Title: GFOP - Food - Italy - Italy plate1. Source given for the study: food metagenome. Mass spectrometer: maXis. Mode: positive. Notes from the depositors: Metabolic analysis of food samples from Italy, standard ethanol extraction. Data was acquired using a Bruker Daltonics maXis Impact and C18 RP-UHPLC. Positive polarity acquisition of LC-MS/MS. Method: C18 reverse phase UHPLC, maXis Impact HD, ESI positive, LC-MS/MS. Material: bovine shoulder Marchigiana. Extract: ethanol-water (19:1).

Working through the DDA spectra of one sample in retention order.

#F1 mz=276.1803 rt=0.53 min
85.0285 100 C4H5O2+ loss of C9H21NO3
86.0318 8
97.0656 10 C6H9O+ loss of C7H17NO4
115.0759 21 C6H11O2+ loss of C7H15NO3
124.0879 5
144.1003 22
199.0966 29 C10H15O4+ loss of C3H11NO
276.1805 36 C13H26NO5+ precursor
Lipid: CAR 6:0;O (C13H25NO5, [M+H]+). Only the carbons, unsaturation and extra oxygens of the chain are known.

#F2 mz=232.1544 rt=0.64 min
85.0287 100 C4H5O2+ loss of C7H17NO2
144.1013 14 C7H14NO2+ loss of C4H8O2
173.0814 13 C8H13O4+ loss of C3H9N
232.1538 11 C11H22NO4+ precursor
Level 3: CAR 4:0 | C11H21NO4 | [M+H]+. Branching and the place of the chain on the backbone are not determined.

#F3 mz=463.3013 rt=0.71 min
85.0288 11 C4H5O2+
173.0807 19 C8H13O4+
232.1540 100 C11H22NO4+
233.1578 14
Composition C22H43N2O8+; not identified further.

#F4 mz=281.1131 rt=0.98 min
103.0538 14 C8H7+ loss of C5H10N2O5
107.0480 5
120.0809 100 C8H10N+ loss of C5H7NO5
121.0833 7
124.0878 5
130.0642 8 C9H8N+ loss of C4H9NO5
149.0579 7
166.0857 20 C9H12NO2+ loss of C4H5NO3
175.0870 16 C10H11N2O+ loss of C3H6O4
182.0564 10 C9H10O4+•
200.0710 21 C12H10NO2+ loss of CH7NO3
Tentative: Asp-Phe (C13H16N2O5, [M+H]+), NC(CC(=O)O)C(O)=NC(Cc1ccccc1)C(=O)O, or a close isomer.

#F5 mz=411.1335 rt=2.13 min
94.0663 8
108.0446 59 C6H6NO+
122.0601 23 C7H8NO+
124.0383 26
124.0871 39 C6H10N3+
133.0503 8
153.0417 10 C7H7NO3+•
156.0105 31 C6H6NO2S+
186.0343 24
204.0428 58
208.0974 8 C11H14NO3+
213.1150 7 C14H15NO+•
224.0922 14 C11H14NO4+ loss of C6H9N3O2S
240.0870 21 C11H14NO5+ loss of C6H9N3OS
256.0819 16 C11H14NO6+ loss of C6H9N3S
279.0899 8
288.0538 30 C11H14NO6S+ loss of C6H9N3
411.1324 100 C17H23N4O6S+ precursor
Ion C17H23N4O6S+, likely [M+H]+ of C17H22N4O6S; structure open.
Candidates for C17H22N4O6S [M+H]+, with the chance of each: Cc1cc(C)nc(NS(=O)(=O)c2ccc(NC3OCC(O)C(O)C3O)cc2)n1 (in silico): 0.16 | Cc1cc(C)nc(NS(=O)(=O)c2ccc(NC3OC(CO)C(O)C3O)cc2)n1 (in silico): 0.04 | something else: 0.80

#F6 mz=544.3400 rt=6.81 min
104.1074 21 C5H14NO+
125.0004 6 C2H6O4P+
146.9820 6
184.0733 100
185.0765 7
337.2726 4 C21H37O3+
483.2490 24
484.2512 5
544.3391 17 C28H51NO7P+ precursor
Lipid LPC 20:4 (C28H50NO7P, [M+H]+); chains and positions are not fixed.

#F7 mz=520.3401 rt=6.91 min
86.0980 4
104.1064 7 C5H14NO+
124.9999 6 C2H6O4P+
146.9817 22
184.0735 100
185.0786 8
313.2733 17 C19H37O3+
314.2768 4
339.2888 13 C21H39O3+ loss of C5H12NO4P
459.2476 10
460.2505 5
518.3228 5
520.3400 7 C26H51NO7P+ precursor
Ion C26H51NO7P+, likely [M+H]+ of C26H50NO7P; structure open.

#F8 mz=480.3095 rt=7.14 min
86.0973 6 C5H12N+
98.9824 4
104.1070 33 C5H14NO+
125.0002 13 C2H6O4P+
166.0633 7 C5H13NO3P+
167.9769 10
181.0250 12 C5H10O5P+
184.0726 51
240.0969 16
308.2958 16 C20H38NO+ loss of C3H9O6P
309.2974 6
337.2748 7 C21H37O3+ loss of C2H10NO4P
339.2886 100 C21H39O3+ loss of C2H8NO4P
340.2894 17
421.2091 22
Composition C23H47NO7P+; not identified further.

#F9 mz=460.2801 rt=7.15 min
120.9658 8
145.9988 5
154.9419 6
176.9921 37 C3H7NaO5P+
210.9667 5
266.2825 6
284.2958 4 C18H38NO+ loss of C3H6NaO5P
337.2717 9 C19H38NaO3+ loss of C2H6NO3P
399.2231 5
417.2379 100 C19H39NaO6P+ loss of C2H5N
418.2412 19
419.2457 6
433.2023 5
451.2127 4
460.2772 9 C21H44NNaO6P+ precursor
Lipid LPE O-16:1 (C21H44NO6P, [M+Na]+); chains and positions are not fixed. Another ion of the same compound would help confirm this.

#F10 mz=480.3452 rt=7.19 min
86.0971 15 C5H12N+
104.1070 68 C5H14NO+
105.1103 4
124.9994 42 C2H6O4P+
166.0624 12 C5H13NO3P+
181.0256 25 C5H10O5P+
184.0731 100
185.0762 5
240.0992 24 C8H19NO5P+
480.3452 81 C24H51NO6P+ precursor
Composition C24H51NO6P+; not identified further.

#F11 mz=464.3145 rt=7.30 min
155.0105 7 C3H8O5P+
292.3004 100 C20H38N+ loss of C3H9O6P
293.3035 20
310.3105 16 C20H40NO+ loss of C3H7O5P
311.3122 4
390.2762 7 C20H41NO4P+ loss of C3H6O2
446.3065 8
464.3180 11 C23H47NO6P+ precursor
Ion C23H47NO6P+, likely [M+H]+ of C23H46NO6P; structure open.
Candidates for C23H46NO6P [M+H]+, with the chance of each: CCCCCC=CCC=CCCCCCCCCNCCOP(=O)(O)OCC(O)CO (in silico): 0.14 | something else: 0.86

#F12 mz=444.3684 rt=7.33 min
85.0286 36 C4H5O2+
121.0996 4
144.1008 14 C7H14NO2+
145.0474 8
367.2954 5
444.3691 100 C25H50NO5+ precursor
CAR 18:0;O, C25H49NO5, [M+H]+; acylcarnitine by its class-specific fragments.

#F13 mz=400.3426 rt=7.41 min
85.0288 100 C4H5O2+
144.1016 22 C7H14NO2+
239.2377 7 C16H31O+ loss of C7H15NO3
341.2691 22 C20H37O4+ loss of C3H9N
400.3429 94 C23H46NO4+ precursor
Composition C23H46NO4+; not identified further.

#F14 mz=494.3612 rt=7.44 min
86.0969 17 C5H12N+
104.1074 72 C5H14NO+
125.0005 33 C2H6O4P+
166.0621 8 C5H13NO3P+
181.0257 31 C5H10O5P+
184.0736 93
185.0791 6
240.0996 27 C8H19NO5P+
494.3596 100 C25H53NO6P+ precursor
Ion C25H53NO6P+, likely [M+H]+ of C25H52NO6P; structure open.

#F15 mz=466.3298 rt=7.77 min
155.0106 7 C3H8O5P+
294.3157 100 C20H40N+ loss of C3H9O6P
295.3191 23
312.3261 21 C20H42NO+ loss of C3H7O5P
313.3308 4
392.2934 7 C20H43NO4P+ loss of C3H6O2
466.3296 10 C23H49NO6P+ precursor
Ion C23H49NO6P+, likely [M+H]+ of C23H48NO6P; structure open.
Candidates for C23H48NO6P [M+H]+, with the chance of each: CCCCCCCCC=CCCCCCCCCNCCOP(=O)(O)OCC(O)CO (in silico): 0.09 | something else: 0.91

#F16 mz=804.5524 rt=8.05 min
146.9822 6
184.0727 100
185.0773 5
621.4864 11
622.4869 6
745.4798 8 C43H70O8P+ loss of C3H9N
746.4734 4 C42H69NO8P+ loss of C4H10
804.5547 14 C46H79NO8P+ precursor
Lipid PC 38:7 (C46H78NO8P, [M+H]+); chains and positions are not fixed.

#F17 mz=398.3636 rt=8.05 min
284.2919 14
334.3467 9 C23H44N+ loss of CH2O2 + H2O
352.3581 100 C23H46NO+ loss of CH2O2
353.3611 20
354.3655 6
398.3665 5 C24H48NO3+ precursor
Ion C24H48NO3+, likely [M+H]+ of C24H47NO3; structure open.

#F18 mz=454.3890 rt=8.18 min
85.0286 59 C4H5O2+
86.0319 3
95.0854 3 C7H11+
121.1020 3 C9H13+
144.1019 13 C7H14NO2+
293.2823 3
395.3149 10 C24H43O4+ loss of C3H9N
396.3174 3
454.3895 100 C27H52NO4+ precursor
[M+H]+ of CAR 20:1, C27H51NO4 (rule-based lipid annotation).

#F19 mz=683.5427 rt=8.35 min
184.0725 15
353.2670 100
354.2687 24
Composition C38H76NaO8+; not identified further.

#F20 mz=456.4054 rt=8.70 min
85.0289 42 C4H5O2+
86.0314 3
144.1014 11 C7H14NO2+
397.3320 17 C24H45O4+ loss of C3H9N
398.3340 4
456.4050 100 C27H54NO4+ precursor
Fragments are those of a acylcarnitine. Mass fits CAR 20:0, C27H53NO4, as [M+H]+. Branching and the place of the chain on the backbone are not determined.

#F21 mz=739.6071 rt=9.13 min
184.0732 21
381.2978 100 C21H42NaO4+
382.3013 23
599.5026 5
Composition C42H84NaO8+; not identified further.

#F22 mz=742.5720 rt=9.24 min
184.0732 100
185.0754 6
313.2739 5 C19H37O3+
599.5059 15
600.5099 7
603.5347 26 C39H71O4+ loss of C3H10NO3P
604.5374 8
742.5780 5 C42H81NO7P+ precursor
Level 3: PC O-34:3 | C42H80NO7P | [M+H]+.

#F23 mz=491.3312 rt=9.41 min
116.0508 5
120.0798 25 C8H10N+
166.0853 11 C9H12NO2+
174.0919 9 C11H12NO+
206.0609 10 C14H8NO+
240.2684 14 C16H34N+
264.2699 4
281.2281 7
298.2563 100 C18H36NS+ loss of C10H11NO3
299.2605 18
300.2459 4
388.3177 11
445.3288 4
474.3052 9 C28H44NO3S+ loss of NH3
491.3309 19 C28H47N2O3S+ precursor
Ion C28H47N2O3S+, likely [M+H]+ of C28H46N2O3S; structure open.
Candidates for C28H46N2O3S [M+H]+, with the chance of each: CCCCCCCCCCCCCCCC1NC(C(=O)NC(Cc2ccccc2)C(=O)O)CS1 (in silico): 0.19 | something else: 0.81

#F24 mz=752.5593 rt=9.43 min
184.0732 100
203.1794 5 C15H23+
307.2988 8 C21H39O+
361.2740 60 C23H37O3+
362.2771 15
392.2932 13
611.5375 7 C41H71O3+ loss of C2H8NO4P
Composition C43H79NO7P+; not identified further.

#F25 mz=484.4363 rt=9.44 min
85.0286 47 C4H5O2+
144.1025 10 C7H14NO2+
341.3407 3 C22H45O2+ loss of C7H13NO2
425.3617 13 C26H49O4+ loss of C3H9N
426.3645 4
484.4374 100 C29H58NO4+ precursor
[M+H]+ of CAR 22:0, C29H57NO4 (rule-based lipid annotation).

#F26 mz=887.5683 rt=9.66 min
184.0738 8
203.1806 4
305.9818 13
341.3059 41 C21H41O3+
342.3068 11
627.5358 100 C41H71O4+
628.5383 43
629.5408 8
Ion C47H84O13P+, likely [M+H]+ of C47H83O13P; structure open. Likely class: Glycerophospholipids.

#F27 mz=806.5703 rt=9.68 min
146.9812 13
184.0733 100
185.0754 4
601.5249 4
623.5013 11
624.5043 5
747.4940 9 C43H72O8P+ loss of C3H9N
748.4920 5 C42H71NO8P+ loss of C4H10
806.5677 23 C46H81NO8P+ precursor
Ion C46H81NO8P+, likely [M+H]+ of C46H80NO8P; structure open.

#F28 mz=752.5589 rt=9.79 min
184.0734 100
203.1797 5 C15H23+
294.3165 4 C20H40N+
307.3000 4 C21H39O+
361.2746 55 C23H37O3+
362.2773 14
364.2630 6 C25H34NO+
387.2892 37 C25H39O3+
388.2935 10
390.2762 4 C20H41NO4P+
392.2925 8 C20H43NO4P+
609.5245 5 C41H69O3+ loss of C2H10NO4P
611.5410 4 C41H71O3+ loss of C2H8NO4P
Composition C43H79NO7P+; not identified further.

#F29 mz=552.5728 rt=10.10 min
268.2999 100 C18H38N+
269.3024 19
270.2785 6 C17H36NO+
282.2783 12 C18H36NO+
283.2632 10 C18H35O2+
284.2942 26 C18H38NO+
285.2958 5
286.3095 11 C18H40NO+
296.2587 10
298.3109 9 C19H40NO+
534.5596 22 C36H72NO+ loss of H2O
535.5718 7
550.6288 70
552.5709 6 C36H74NO2+ precursor
Ion C36H74NO2+, likely [M+H]+ of C36H73NO2; structure open.
Candidates for C36H73NO2 [M+H]+, with the chance of each: N-[(2S,3R)-3-hydroxyoctadecan-2-yl]octadecanamide, CCCCCCCCCCCCCCCCCC(=O)NC(C)C(O)CCCCCCCCCCCCCCC: 0.25 | N-(12-hydroxyoctadecyl)octadecanamide, CCCCCCCCCCCCCCCCCC(=O)NCCCCCCCCCCCC(O)CCCCCC: 0.06 | something else: 0.69
